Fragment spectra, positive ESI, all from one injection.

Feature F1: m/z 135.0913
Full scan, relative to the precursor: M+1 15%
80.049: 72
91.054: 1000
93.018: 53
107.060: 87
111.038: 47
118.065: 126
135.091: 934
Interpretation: Ion C8H11N2+, likely [M+H]+ of C8H10N2; structure open. Class: Benzene and substituted derivatives. Eluted at 226 s. Collision energy 35.
Peak assignments: 80.049 C5H6N+ (loss of C3H5N) | 91.054 C7H7+ (loss of CH4N2) | 107.060 C6H7N2+ (loss of C2H4) | 118.065 C8H8N+ (loss of NH3) | 135.091 C8H11N2+ (precursor)
Candidates for C8H10N2 [M+H]+, with the chance of each: 0.46 Benzeneethanimidamide, N=C(N)Cc1ccccc1 | 0.54 none of these

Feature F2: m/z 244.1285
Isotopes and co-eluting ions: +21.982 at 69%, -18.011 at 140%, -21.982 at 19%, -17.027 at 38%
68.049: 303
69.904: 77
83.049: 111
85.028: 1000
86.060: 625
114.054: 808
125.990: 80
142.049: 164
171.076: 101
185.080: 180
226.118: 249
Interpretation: The ion is C10H18N3O4+. Class: Carboxylic acids and derivatives. Eluted at 235 s. Collision energy 35.
Peak assignments: 68.049 C4H6N+ | 83.049 C5H7O+ | 85.028 C4H5O2+ | 86.060 C4H8NO+ | 114.054 C5H8NO2+ | 142.049 C6H8NO3+ | 171.076 C7H11N2O3+ (loss of C3H7NO) | 185.080 C9H13O4+ (loss of CH5N3) | 226.118 C10H16N3O3+ (loss of H2O)

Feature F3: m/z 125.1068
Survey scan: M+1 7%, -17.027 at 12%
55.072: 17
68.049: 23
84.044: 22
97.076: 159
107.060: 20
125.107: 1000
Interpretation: The ion is C7H13N2+. Eluted at 234 s. Collision energy 35.
Peak assignments: 68.049 C4H6N+ (loss of C3H7N) | 97.076 C5H9N2+ (loss of C2H4) | 125.107 C7H13N2+ (precursor)

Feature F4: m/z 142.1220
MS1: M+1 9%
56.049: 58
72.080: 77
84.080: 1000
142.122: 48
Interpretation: The ion is C8H16NO+. May be an in-source fragment. Eluted at 233 s. Collision energy 35.
Peak assignments: 56.049 C3H6N+ (loss of C5H10O) | 72.080 C4H10N+ (loss of C4H6O) | 84.080 C5H10N+ (loss of C3H6O) | 142.122 C8H16NO+ (precursor)

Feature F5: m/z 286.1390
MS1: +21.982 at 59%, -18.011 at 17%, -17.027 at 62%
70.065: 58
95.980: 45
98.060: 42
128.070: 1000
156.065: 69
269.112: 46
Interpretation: Ion C12H20N3O5+, likely [M+H]+ of C12H19N3O5; structure open. Class: Carboxylic acids and derivatives. Eluted at 224 s. Collision energy 35.
Peak assignments: 70.065 C4H8N+ | 98.060 C5H8NO+ | 128.070 C6H10NO2+ | 156.065 C7H10NO3+ | 269.112 C12H17N2O5+ (loss of NH3)

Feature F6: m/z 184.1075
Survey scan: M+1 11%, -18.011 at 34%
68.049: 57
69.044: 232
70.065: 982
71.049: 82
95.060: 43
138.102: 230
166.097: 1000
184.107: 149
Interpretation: The ion is C8H14N3O2+. Eluted at 228 s. Collision energy 35.
Peak assignments: 68.049 C4H6N+ | 69.044 C3H5N2+ | 70.065 C4H8N+ | 71.049 C4H7O+ | 95.060 C5H7N2+ (loss of C3H7NO2) | 138.102 C7H12N3+ (loss of CH2O2) | 166.097 C8H12N3O+ (loss of H2O) | 184.107 C8H14N3O2+ (precursor)

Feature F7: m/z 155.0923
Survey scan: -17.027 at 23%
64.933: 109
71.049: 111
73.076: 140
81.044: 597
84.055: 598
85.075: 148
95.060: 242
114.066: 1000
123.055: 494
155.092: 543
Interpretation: Best ion formula, uncertain: C6H11N4O+. Eluted at 228 s. Collision energy 35.
Peak assignments: 71.049 C4H7O+ (loss of C2H4N4) | 73.076 C3H9N2+ (loss of C3H2N2O) | 81.044 C4H5N2+ (loss of C2H6N2O) | 84.055 C3H6N3+ (loss of C3H5NO) | 85.075 C4H9N2+ (loss of C2H2N2O) | 95.060 C5H7N2+ (loss of CH4N2O) | 114.066 C4H8N3O+ (loss of C2H3N) | 155.092 C6H11N4O+ (precursor)

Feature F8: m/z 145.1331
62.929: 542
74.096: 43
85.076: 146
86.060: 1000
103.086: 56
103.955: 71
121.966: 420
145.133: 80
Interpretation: Ion C7H17N2O+, likely [M+H]+ of C7H16N2O; structure open. Eluted at 232 s. Collision energy 35.
Peak assignments: 74.096 C4H12N+ (loss of C3H5NO) | 85.076 C4H9N2+ (loss of C3H8O) | 86.060 C4H8NO+ (loss of C3H9N) | 103.086 C4H11N2O+ (loss of C3H6) | 145.133 C7H17N2O+ (precursor)

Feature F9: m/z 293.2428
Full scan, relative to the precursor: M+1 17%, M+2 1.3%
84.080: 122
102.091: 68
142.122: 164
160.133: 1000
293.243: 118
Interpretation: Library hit: Edetol; C14H32N2O4; [M+H]+; CC(O)CN(CCN(CC(C)O)CC(C)O)CC(C)O. Eluted at 233 s. Collision energy 35.
Peak assignments: 84.080 C5H10N+ | 102.091 C5H12NO+ | 142.122 C8H16NO+ | 160.133 C8H18NO2+ | 293.243 C14H33N2O4+ (precursor)

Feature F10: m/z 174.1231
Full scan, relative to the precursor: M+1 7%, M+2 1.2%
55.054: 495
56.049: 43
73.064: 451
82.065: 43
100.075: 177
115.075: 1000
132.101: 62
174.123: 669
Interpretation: Ion C7H16N3O2+, likely [M+H]+ of C7H15N3O2; structure open. Eluted at 225 s. Collision energy 35.
Peak assignments: 55.054 C4H7+ | 56.049 C3H6N+ | 73.064 C4H9O+ | 82.065 C5H8N+ (loss of C2H8N2O2) | 100.075 C5H10NO+ (loss of C2H6N2O) | 115.075 C6H11O2+ (loss of CH5N3) | 132.101 C6H14NO2+ (loss of CH2N2) | 174.123 C7H16N3O2+ (precursor)

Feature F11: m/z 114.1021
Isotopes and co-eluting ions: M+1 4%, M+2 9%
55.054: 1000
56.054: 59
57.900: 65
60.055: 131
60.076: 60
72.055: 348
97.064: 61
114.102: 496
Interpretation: Ion C5H12N3+, likely [M+H]+ of C5H11N3; structure open. Class: Organonitrogen compounds. Eluted at 224 s. Collision energy 35.
Peak assignments: 55.054 C4H7+ (loss of CH5N3) | 114.102 C5H12N3+ (precursor)
Candidates for C5H11N3 [M+H]+, with the chance of each: 0.34 2-but-3-enylguanidine, C=CCCN=C(N)N | 0.05 2-(cyclopropylmethyl)guanidine, NC(N)=NCC1CC1 | 0.61 none of these

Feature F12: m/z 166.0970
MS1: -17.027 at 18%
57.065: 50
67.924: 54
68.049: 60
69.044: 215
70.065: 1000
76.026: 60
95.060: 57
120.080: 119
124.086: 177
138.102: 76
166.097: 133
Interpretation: The ion is C8H12N3O+. Eluted at 232 s. Collision energy 35.
Peak assignments: 68.049 C4H6N+ (loss of C4H6N2O) | 69.044 C3H5N2+ (loss of C5H7NO) | 70.065 C4H8N+ (loss of C4H4N2O) | 95.060 C5H7N2+ (loss of C3H5NO) | 124.086 C6H10N3+ (loss of C2H2O) | 138.102 C7H12N3+ (loss of CO) | 166.097 C8H12N3O+ (precursor)

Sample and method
Organism or sample type: Homo sapiens
MS platform: Obitrap ID-X Tribrid
Study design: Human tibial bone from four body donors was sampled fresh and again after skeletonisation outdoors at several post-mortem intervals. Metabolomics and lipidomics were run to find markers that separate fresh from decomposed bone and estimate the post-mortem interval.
Sample: method: HILIC, positive ESI, metabolomics; time: 2-10 days (fresh, pre-placement); decomposition stage: Fresh; clinical group: deceased body donor; material: tibial bone
Study: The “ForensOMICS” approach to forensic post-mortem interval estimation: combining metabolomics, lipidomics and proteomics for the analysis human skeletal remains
